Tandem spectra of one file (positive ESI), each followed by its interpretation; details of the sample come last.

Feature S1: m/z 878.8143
strong (>30%): 605.5495 [C39H73O4+] 579.5341 [C37H71O4+] 577.5192 [C37H69O4+] 95.0856 [C7H11+]
medium (5-30%): 607.5633 [C39H75O4+] 265.2529 [C18H33O+] 137.1322 [C10H17+] 123.1167 [C9H15+] 109.1013 [C8H13+] 97.1013 [C7H13+]
Assignment: Level 3: TG 52:1 | C55H104O6 | [M+NH4]+. Only the total of carbons and double bonds is known. tR 72.4 min.

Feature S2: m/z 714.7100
strong (>30%): 264.2689 [C18H34N+]
medium (5-30%): 714.7162 [C48H92NO2+ (precursor)] 282.2796 [C18H36NO+] 252.2688 [C17H34N+]
weak (<5%): 696.7033 [C48H90NO+ (loss of H2O)] 292.3003
Assignment: The ion is C48H92NO2+. (p = 0.99). tR 68.6 min.

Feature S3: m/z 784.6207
strong (>30%): 421.3677 [C27H49O3+] 395.3520 [C25H47O3+] 393.3363 [C25H45O3+] 184.0734 [C5H15NO4P+]
medium (5-30%): 392.2928 [C20H43NO4P+] 390.2768 [C20H41NO4P+] 339.2893 [C21H39O3+] 294.3156 [C20H40N+] 109.1012 [C8H13+] 95.0856 [C7H11+]
Assignment: The ion is C45H87NO7P+. Likely class: Glycerophospholipids. (p = 1.00). tR 64.0 min.

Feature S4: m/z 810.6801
strong (>30%): 264.2688 [C18H34N+]
medium (5-30%): 632.6343 [C42H82NO2+] 630.6186 [C42H80NO2+] 292.3001 [C20H38N+] 282.2795 [C18H36NO+] 252.2688 [C17H34N+]
weak (<5%): 648.6295 618.6181 384.3840 184.0735
Assignment: hexosylceramide; HexCer 18:1;O2/24:1; C48H91NO8; [M+H]+. Double-bond positions are not determined. tR 63.4 min.

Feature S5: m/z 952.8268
strong (>30%): 655.5667 [C43H75O4+] 653.5505 [C43H73O4+] 629.5495 [C41H73O4+] 627.5352 [C41H71O4+] 601.5190 [C39H69O4+] 184.0734 135.1168 [C10H15+] 121.1012 [C9H13+] 109.1012 [C8H13+] 95.0856 [C7H11+]
Assignment: Level 3: TG 58:6 | C61H106O6 | [M+NH4]+. Sum composition; the individual chains are not resolved. tR 71.2 min.

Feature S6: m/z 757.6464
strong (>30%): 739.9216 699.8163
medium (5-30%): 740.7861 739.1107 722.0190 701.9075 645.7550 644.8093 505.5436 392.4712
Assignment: No annotation. tR 66.2 min.

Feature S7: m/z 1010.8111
strong (>30%): 603.5350 [C39H71O4+]
medium (5-30%): 575.5031 [C37H67O4+] 408.2871 [C20H43NO5P+] 310.3107 [C20H40NO+] 265.2526 [C18H33O+] 154.0264 [C3H9NO4P+] 95.0856 [C7H11+]
weak (<5%): 247.2420 [C18H31+] 135.1169 [C10H15+] 97.1013 [C7H13+]
Assignment: Likely formula C59H112NO9P ([M+H]+, ion C59H113NO9P+). (p = 0.91). tR 66.8 min.
Structure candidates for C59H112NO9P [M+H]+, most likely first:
0.44 CCCCCCCCC=CCCCCCCCC(=O)OCC(COP(=O)(O)OCCNC(=O)CCCCCCCCCCCCCCCCC)OC(=O)CCCCCCCC=CCCCCCCCC
0.56 other

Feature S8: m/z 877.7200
strong (>30%): 877.7248 [C55H98NaO6+ (precursor)] 575.5035 95.0857 [C7H11+]
medium (5-30%): 821.6937 765.6320 601.5186 597.4854 573.4872 121.1012 [C9H13+] 109.1013 [C8H13+]
Assignment: Likely formula C55H98O6 ([M+Na]+, ion C55H98NaO6+). Likely class: Glycerolipids. (p = 0.94). tR 70.3 min.

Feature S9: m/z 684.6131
strong (>30%): 467.4100 [C29H55O4+] 439.3781 [C27H51O4+] 264.2688 [C18H34N+] 109.1013 [C8H13+] 95.0857 [C7H11+]
medium (5-30%): 290.2843 [C20H36N+] 282.2793 [C18H36NO+] 262.2531 [C18H32N+] 183.1745 [C12H23O+] 123.1169 [C9H15+]
Assignment: The ion is C41H82NO6+. Likely class: Glycerolipids. (p = 1.00). tR 66.3 min.

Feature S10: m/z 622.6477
strong (>30%): 604.6392 [C41H82NO+ (loss of H2O)] 323.3309 [C22H43O+] 267.2683 [C18H35O+]
medium (5-30%): 366.3730 [C24H48NO+] 326.3780 [C22H48N+] 310.3103 [C20H40NO+] 300.3260 [C19H42NO+] 270.3156 [C18H40N+] 97.1013 [C7H13+]
weak (<5%): 295.2994 [C20H39O+]
Assignment: Best ion formula, uncertain: C41H84NO2+. (p = 0.86). tR 67.8 min.

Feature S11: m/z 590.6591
strong (>30%): 590.6605 [C41H84N+ (precursor)] 284.3316 [C19H42N+]
medium (5-30%): 340.3940 [C23H50N+]
weak (<5%): 352.3941 312.3627 296.3316 111.1170 97.1013 [C7H13+]
Assignment: The ion is C41H84N+. (p = 0.94). tR 76.1 min.
Structure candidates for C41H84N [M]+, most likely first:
0.20 [(Z)-docos-13-enyl]-heptadecyl-dimethylazanium, CCCCCCCCC=CCCCCCCCCCCCC[N+](C)(C)CCCCCCCCCCCCCCCCC
0.80 other

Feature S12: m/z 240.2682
strong (>30%): 223.2416 [C16H31+ (loss of NH3)]
medium (5-30%): 184.0315 169.8020 168.2143 154.1913 128.1614 114.0755 111.1489 109.1163 69.0551
Assignment: The ion is C16H34N+. (p = 0.95). tR 63.9 min.

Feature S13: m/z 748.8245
strong (>30%): 748.8277 [C51H106NO+ (precursor)] 300.3262 [C19H42NO+] 296.3312 [C20H42N+] 272.2950 [C17H38NO+] 244.2637 [C15H34NO+]
medium (5-30%): 730.8177 [C51H104N+ (loss of H2O)] 356.3889 [C23H50NO+] 282.3157 [C19H40N+] 268.3003 [C18H38N+] 216.2324 [C13H30NO+]
Assignment: The ion is best explained as C51H106NO+. tR 72.9 min.

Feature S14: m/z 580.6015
strong (>30%): 562.5917 [C38H76NO+ (loss of H2O)] 123.1169 [C9H15+] 109.1013 [C8H13+]
medium (5-30%): 550.5956 534.5583 312.3270 [C20H42NO+] 296.3312 [C20H42N+] 111.1172 [C8H15+] 97.1014 [C7H13+] 95.0859 [C7H11+]
Assignment: Likely formula C38H77NO2 ([M+H]+, ion C38H78NO2+). (p = 0.91). tR 64.9 min.

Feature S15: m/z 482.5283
strong (>30%): 482.5296 [C32H68NO+ (precursor)]
medium (5-30%): 464.5194 [C32H66N+ (loss of H2O)] 296.3313 [C20H42N+] 268.3002 [C18H38N+] 254.2844 [C17H36N+] 226.2531 [C15H32N+]
weak (<5%): 356.3890 [C23H50NO+] 282.3156 [C19H40N+] 272.2950 [C17H38NO+] 240.2689 [C16H34N+]
Assignment: Likely formula C32H67NO ([M+H]+, ion C32H68NO+). Likely class: Organonitrogen compounds. (p = 0.94). tR 62.1 min.
Structure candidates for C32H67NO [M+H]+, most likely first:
0.07 CCCCCCCCCCCCCCCCCC[NH+]([O-])CCCCCCCCCCCCCC (in silico)
0.06 N,N-dihexadecylhydroxylamine, CCCCCCCCCCCCCCCCN(O)CCCCCCCCCCCCCCCC
0.87 other

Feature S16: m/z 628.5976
strong (>30%): 264.2686 [C18H34N+]
medium (5-30%): 282.2793 [C18H36NO+] 262.2532 [C18H32N+] 252.2686 [C17H34N+]
weak (<5%): 280.2635 [C18H34NO+] 250.2529 95.0856
Assignment: Likely formula C42H79NO3 ([M+H-H2O]+, ion C42H78NO2+). (p = 0.99). tR 62.7 min.

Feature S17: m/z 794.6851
strong (>30%): 264.2688 [C18H34N+]
medium (5-30%): 292.3001 [C20H38N+] 282.2794 [C18H36NO+] 252.2688 [C17H34N+]
weak (<5%): 632.6342 616.6394 [C42H82NO+] 614.6241 368.3889
Assignment: Likely formula C48H93NO8 ([M+H-H2O]+, ion C48H92NO7+). (p = 0.99). tR 64.0 min.

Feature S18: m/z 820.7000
strong (>30%): 292.3002 [C20H38N+] 264.2688 [C18H34N+]
medium (5-30%): 642.6554 [C44H84NO+] 282.2794 [C18H36NO+] 252.2688 [C17H34N+]
weak (<5%): 658.6502 640.6404 310.3108 [C20H40NO+] 280.3000 [C19H38N+] 184.0733
Assignment: Likely formula C50H95NO8 ([M+H-H2O]+, ion C50H94NO7+). (p = 0.97). tR 63.9 min.

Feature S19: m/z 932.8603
strong (>30%): 659.5978 [C43H79O4+] 633.5817 [C41H77O4+] 631.5662 [C41H75O4+] 605.5501 [C39H73O4+] 577.5195 [C37H69O4+]
medium (5-30%): 549.4877 [C35H65O4+] 265.2527 [C18H33O+] 109.1012 [C8H13+] 97.1013 [C7H13+] 95.0856 [C7H11+]
Assignment: [M+NH4]+ of TG 56:2, C59H110O6 (rule-based lipid annotation). tR 72.7 min.

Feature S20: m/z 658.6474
strong (>30%): 292.3002 [C20H38N+] 264.2689 [C18H34N+]
medium (5-30%): 310.3108 [C20H40NO+] 282.2795 [C18H36NO+] 280.3001 [C19H38N+]
weak (<5%): 658.6493 [C44H84NO2+ (precursor)] 640.6398 527.5864 252.2687 [C17H34N+]
Assignment: Cer 44:2;O2, C44H85NO3, [M+H-H2O]+; ceramide by its class-specific fragments. Sum composition; the individual chains are not resolved. tR 65.8 min.

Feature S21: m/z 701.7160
strong (>30%): 155.1068 [C9H15O2+] 151.1482 [C11H19+] 137.1324 [C10H17+] 123.1169 [C9H15+] 113.0598 [C6H9O2+] 111.1170 [C8H15+] 109.1013 [C8H13+] 97.1013 [C7H13+] 95.0856 [C7H11+]
medium (5-30%): 137.0961 [C9H13O+]
Assignment: Formula only (level 4): ion C48H93O2+; adduct uncertain. tR 69.4 min.

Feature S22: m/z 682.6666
strong (>30%): 664.6609 [C43H86NO3+ (loss of H2O)] 318.3008 [C18H40NO3+] 300.2902 [C18H38NO2+] 282.2796 [C18H36NO+] 264.2691 [C18H34N+]
medium (5-30%): 646.6505 [C43H84NO2+ (loss of 2 H2O)] 382.4044 [C25H52NO+] 265.2529 [C18H33O+] 252.2688 [C17H34N+] 95.0857 [C7H11+]
Assignment: Likely formula C43H87NO4 ([M+H]+, ion C43H88NO4+). (p = 0.99). tR 66.0 min.

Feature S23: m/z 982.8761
strong (>30%): 683.5976 [C45H79O4+] 657.5822 [C43H77O4+] 603.5353 [C39H71O4+] 109.1013 [C8H13+] 95.0857 [C7H11+]
medium (5-30%): 655.5663 [C43H75O4+] 629.5504 [C41H73O4+] 265.2528 [C18H33O+] 135.1169 [C10H15+] 121.1013 [C9H13+]
Assignment: Lipid: TG 60:5 (C63H112O6, [M+NH4]+). Only the total of carbons and double bonds is known. tR 72.4 min.

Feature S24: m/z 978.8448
strong (>30%): 609.6746 608.6707 [C41H86NO+] 184.0737 [C9H12O4+•] 135.1169 [C10H15+] 121.1013 [C9H13+] 109.1013 [C8H13+] 107.0857 [C8H11+] 95.0857 [C7H11+] 93.0701 [C7H9+] 91.0544 [C7H7+]
Assignment: Formula only (level 4): ion C63H112NO6+; adduct uncertain. tR 71.7 min.

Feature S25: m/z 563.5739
strong (>30%): 563.5747 [C38H75O2+ (precursor)] 123.1169 [C9H15+] 111.1168 [C8H15+] 109.1013 [C8H13+] 97.1013 [C7H13+] 95.0856 [C7H11+]
medium (5-30%): 149.1325 [C11H17+] 137.1325 [C10H17+] 121.1014 [C9H13+] 107.0856 [C8H11+]
Assignment: Likely formula C38H74O2 ([M+H]+, ion C38H75O2+). (p = 0.92). tR 64.8 min.

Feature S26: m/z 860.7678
strong (>30%): 589.5189 [C38H69O4+] 575.5029 [C37H67O4+] 561.4877 [C36H65O4+]
medium (5-30%): 563.5031 [C36H67O4+] 265.2523 [C18H33O+] 237.2214 [C16H29O+] 135.1168 [C10H15+] 121.1011 [C9H13+] 109.1012 [C8H13+] 95.0856 [C7H11+]
Assignment: Lipid: TG 51:3 (C54H98O6, [M+NH4]+). Only the total of carbons and double bonds is known. tR 70.3 min.

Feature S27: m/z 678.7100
strong (>30%): 678.7131 [C45H92NO2+ (precursor)] 323.3311 [C22H43O+]
medium (5-30%): 660.7034 [C45H90NO+ (loss of H2O)]
weak (<5%): 356.3887 354.3730 [C23H48NO+] 321.3150 155.1183
Assignment: Best ion formula, uncertain: C45H92NO2+. (p = 0.79). tR 69.3 min.

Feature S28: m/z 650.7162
strong (>30%): 650.7195 [C44H92NO+ (precursor)]
medium (5-30%): 632.7086 [C44H90N+ (loss of H2O)] 352.3940 [C24H50N+] 338.3784 [C23H48N+] 328.3577 [C21H46NO+]
weak (<5%): 356.3890 [C23H50NO+] 324.3626 [C22H46N+] 323.3309 [C22H43O+] 295.3004 [C20H39O+] 282.3160 [C19H40N+]
Assignment: Likely formula C44H91NO ([M+H]+, ion C44H92NO+). (p = 0.91). tR 74.8 min.

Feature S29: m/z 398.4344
strong (>30%): 398.4361 [C26H56NO+ (precursor)] 328.3577 [C21H46NO+ (loss of C5H10)] 310.3470 [C21H44N+ (loss of C5H12O)]
medium (5-30%): 338.3783 [C23H48N+ (loss of C3H8O)] 311.3551
weak (<5%): 356.3892 [C23H50NO+ (loss of C3H6)] 354.4095 312.3627 [C21H46N+ (loss of C5H10O)] 296.3315 100.1122
Assignment: Likely formula C26H55NO ([M+H]+, ion C26H56NO+). (p = 0.74). tR 66.6 min.
Structure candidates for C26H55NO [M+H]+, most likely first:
0.06 N,N-dibutyloctadecan-1-amine oxide, CCCCCCCCCCCCCCCCCC[N+]([O-])(CCCC)CCCC
0.04 N,N-di(propan-2-yl)icosan-1-amine oxide, CCCCCCCCCCCCCCCCCCCC[N+]([O-])(C(C)C)C(C)C
0.90 other

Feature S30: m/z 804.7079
strong (>30%): 522.5248 [C34H68NO2+] 284.2953 [C18H38NO+] 184.0735 [C9H12O4+•]
medium (5-30%): 533.4580 [C34H61O4+] 507.4398 [C32H59O4+] 505.4256 [C32H57O4+] 302.3059 [C18H40NO2+] 266.2839 [C18H36N+] 109.1012 [C8H13+] 95.0857 [C7H11+]
Assignment: Formula only (level 4): ion C50H94NO6+; adduct uncertain. tR 68.7 min.

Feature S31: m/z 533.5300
strong (>30%): 515.5196 [C36H67O+ (loss of H2O)] 155.1069 [C9H15O2+] 151.1482 [C11H19+] 137.1325 [C10H17+] 125.1328 [C9H17+] 123.1169 [C9H15+] 111.1170 [C8H15+] 109.1013 [C8H13+] 97.1014 [C7H13+] 95.0857 [C7H11+]
Assignment: The ion is C36H69O2+. (p = 0.93). tR 63.0 min.

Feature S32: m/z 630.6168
strong (>30%): 264.2690 [C18H34N+] 262.2535 [C18H32N+]
medium (5-30%): 630.6144 [C42H80NO2+ (precursor)] 290.2846 [C20H36N+] 282.2796 [C18H36NO+] 280.2638 [C18H34NO+] 252.2690 [C17H34N+] 250.2532 [C17H32N+]
weak (<5%): 612.6088 [C42H78NO+ (loss of H2O)] 236.2377
Assignment: ceramide; Cer 42:2;O2; C42H81NO3; [M+H-H2O]+. tR 64.8 min.

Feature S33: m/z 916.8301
strong (>30%): 617.5510 [C40H73O4+] 603.5356 [C39H71O4+]
medium (5-30%): 591.5358 [C38H71O4+] 589.5196 [C38H69O4+] 265.2530 [C18H33O+] 135.1169 [C10H15+] 121.1013 [C9H13+] 109.1013 [C8H13+] 97.1013 [C7H13+] 95.0857 [C7H11+]
Assignment: Lipid: TG 55:3 (C58H106O6, [M+NH4]+). tR 71.8 min.

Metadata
Organism: Homo sapiens
Acquired on: LTQ Orbitrap Velos
Study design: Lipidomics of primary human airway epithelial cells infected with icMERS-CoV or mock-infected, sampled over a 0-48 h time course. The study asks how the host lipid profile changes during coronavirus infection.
Time: 12 h
Material: primary human airway epithelial cells
Treatment: icMERS-CoV infection
Method: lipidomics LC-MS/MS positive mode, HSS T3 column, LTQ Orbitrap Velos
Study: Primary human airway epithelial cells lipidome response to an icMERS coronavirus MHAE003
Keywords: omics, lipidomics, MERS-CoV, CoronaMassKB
